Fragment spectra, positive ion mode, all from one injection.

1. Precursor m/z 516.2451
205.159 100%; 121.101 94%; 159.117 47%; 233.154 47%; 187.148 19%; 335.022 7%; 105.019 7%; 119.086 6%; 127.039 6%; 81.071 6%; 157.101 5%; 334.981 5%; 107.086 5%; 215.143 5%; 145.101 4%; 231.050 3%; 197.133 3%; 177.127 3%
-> C24H38NO11+; most likely C24H34O11 as [M+NH4]+. No structure assigned. Likely class: Prenol lipids. Estimated probability 0.99. RT = 5.7 min.
Annotated peaks: 81.071: C6H9+ | 105.019: C3H5O4+ | 107.086: C8H11+ | 119.086: C9H11+ | 121.101: C9H13+ | 127.039: C6H7O3+ | 145.101: C11H13+ | 157.101: C12H13+ | 159.117: C12H15+ | 187.148: C14H19+ | 205.159: C14H21O+ | 215.143: C15H19O+ | 233.154: C15H21O2+

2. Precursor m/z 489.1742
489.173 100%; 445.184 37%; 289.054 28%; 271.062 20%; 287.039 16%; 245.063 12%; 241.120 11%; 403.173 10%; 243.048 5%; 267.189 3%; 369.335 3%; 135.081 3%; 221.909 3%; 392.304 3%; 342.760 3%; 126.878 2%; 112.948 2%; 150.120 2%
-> C23H30NaO10+; most likely C23H30O10 as [M+Na]+. No structure assigned. Estimated probability 0.90. RT = 5.7 min.
Annotated peaks: 135.081: C9H11O+ | 241.120: C14H18NaO2+ | 243.048: C8H12NaO7+ | 245.063: C8H14NaO7+ | 289.054: C9H14NaO9+ | 403.173: C20H28NaO7+ (loss of C3H2O3) | 445.184: C22H30NaO8+ (loss of CO2) | 489.173: C23H30NaO10+ precursor

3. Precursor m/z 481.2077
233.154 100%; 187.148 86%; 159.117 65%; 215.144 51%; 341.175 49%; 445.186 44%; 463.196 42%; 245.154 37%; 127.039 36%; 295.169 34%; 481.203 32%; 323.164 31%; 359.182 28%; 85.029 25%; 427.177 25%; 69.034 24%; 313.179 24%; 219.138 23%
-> The ion is C24H33O10+. Estimated probability 0.99. RT = 5.8 min.
Annotated peaks: 69.034: C4H5O+ | 85.029: C4H5O2+ | 127.039: C6H7O3+ | 159.117: C12H15+ | 187.148: C14H19+ | 215.144: C15H19O+ | 219.138: C14H19O2+ | 233.154: C15H21O2+ | 245.154: C16H21O2+ | 295.169: C20H23O2+ | 313.179: C20H25O3+ | 323.164: C21H23O3+ | 341.175: C21H25O4+ | 427.177: C24H27O7+ (loss of 3 H2O) | 445.186: C24H29O8+ (loss of 2 H2O) | 463.196: C24H31O9+ (loss of H2O) | 481.203: C24H33O10+ precursor

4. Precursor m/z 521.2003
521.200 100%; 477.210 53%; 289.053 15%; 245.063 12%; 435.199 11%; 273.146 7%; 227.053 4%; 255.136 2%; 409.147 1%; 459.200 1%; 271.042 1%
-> C24H34NaO11+; most likely C24H34O11 as [M+Na]+. No structure assigned. Estimated probability 0.99. RT = 5.8 min.
Annotated peaks: 227.053: C8H12NaO6+ | 245.063: C8H14NaO7+ | 273.146: C15H22NaO3+ | 289.053: C9H14NaO9+ | 435.199: C21H32NaO8+ (loss of C3H2O3) | 477.210: C23H34NaO9+ (loss of CO2) | 521.200: C24H34NaO11+ precursor

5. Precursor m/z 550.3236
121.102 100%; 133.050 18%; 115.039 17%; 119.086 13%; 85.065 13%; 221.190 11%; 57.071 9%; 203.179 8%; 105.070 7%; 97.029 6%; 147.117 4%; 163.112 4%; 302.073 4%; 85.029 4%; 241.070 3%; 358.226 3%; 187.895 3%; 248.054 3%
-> C26H48NO11+; most likely C26H44O11 as [M+NH4]+. No structure assigned. Estimated probability 0.95. RT = 5.9 min.
Annotated peaks: 57.071: C4H9+ | 85.065: C5H9O+ | 97.029: C5H5O2+ | 105.070: C8H9+ | 115.039: C5H7O3+ | 119.086: C9H11+ | 121.102: C9H13+ | 133.050: C5H9O4+ | 147.117: C11H15+ | 163.112: C11H15O+ | 203.179: C15H23+ | 221.190: C15H25O+

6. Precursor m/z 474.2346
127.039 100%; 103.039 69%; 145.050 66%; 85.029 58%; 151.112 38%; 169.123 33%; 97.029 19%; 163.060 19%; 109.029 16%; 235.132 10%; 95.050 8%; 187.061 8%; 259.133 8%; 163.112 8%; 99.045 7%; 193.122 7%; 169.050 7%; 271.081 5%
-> C22H36NO10+; most likely C22H32O10 as [M+NH4]+. No structure assigned. Estimated probability 0.98. RT = 5.9 min.
Annotated peaks: 85.029: C4H5O2+ | 95.050: C6H7O+ | 97.029: C5H5O2+ | 99.045: C5H7O2+ | 103.039: C4H7O3+ | 109.029: C6H5O2+ | 127.039: C6H7O3+ | 145.050: C6H9O4+ | 151.112: C10H15O+ | 163.060: C6H11O5+ | 163.112: C11H15O+ | 169.050: C8H9O4+ | 169.123: C10H17O2+ | 187.061: C8H11O5+ | 193.122: C12H17O2+ | 235.132: C14H19O3+ | 259.133: C16H19O3+ | 271.081: C12H15O7+

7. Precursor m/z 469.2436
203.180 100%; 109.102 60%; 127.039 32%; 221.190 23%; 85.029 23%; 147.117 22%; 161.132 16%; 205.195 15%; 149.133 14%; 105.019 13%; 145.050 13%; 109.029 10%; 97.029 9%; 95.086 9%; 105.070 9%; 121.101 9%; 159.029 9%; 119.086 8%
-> The ion is C24H37O9+. Estimated probability 0.99. RT = 5.9 min.
Annotated peaks: 85.029: C4H5O2+ | 95.086: C7H11+ | 97.029: C5H5O2+ | 105.019: C3H5O4+ | 105.070: C8H9+ | 109.029: C6H5O2+ | 109.102: C8H13+ | 119.086: C9H11+ | 121.101: C9H13+ | 127.039: C6H7O3+ | 145.050: C6H9O4+ | 147.117: C11H15+ | 149.133: C11H17+ | 159.029: C6H7O5+ | 161.132: C12H17+ | 203.180: C15H23+ | 205.195: C15H25+ | 221.190: C15H25O+

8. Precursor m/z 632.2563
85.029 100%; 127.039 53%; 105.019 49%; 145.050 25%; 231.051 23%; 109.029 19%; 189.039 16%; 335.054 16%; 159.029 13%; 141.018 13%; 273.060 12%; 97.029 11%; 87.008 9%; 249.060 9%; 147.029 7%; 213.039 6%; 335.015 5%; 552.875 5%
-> C28H42NO15+; most likely C28H38O15 as [M+NH4]+. No structure assigned. Estimated probability 0.95. RT = 6.0 min.
Annotated peaks: 85.029: C4H5O2+ | 87.008: C3H3O3+ | 97.029: C5H5O2+ | 105.019: C3H5O4+ | 109.029: C6H5O2+ | 127.039: C6H7O3+ | 141.018: C6H5O4+ | 145.050: C6H9O4+ | 147.029: C5H7O5+ | 159.029: C6H7O5+ | 189.039: C7H9O6+ | 213.039: C9H9O6+ | 231.051: C9H11O7+ | 249.060: C9H13O8+ | 273.060: C11H13O8+ | 335.054: C19H11O6+

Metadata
Sample origin: Chrysanthemum
Mass spectrometer: Orbitrap Fusion
Study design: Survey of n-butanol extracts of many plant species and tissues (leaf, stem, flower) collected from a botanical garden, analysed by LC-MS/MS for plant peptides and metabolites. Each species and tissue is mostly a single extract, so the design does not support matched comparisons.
Material: stem
Setting: botanical garden, adult live plants
Project: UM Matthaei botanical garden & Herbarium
Keywords: Plant peptides
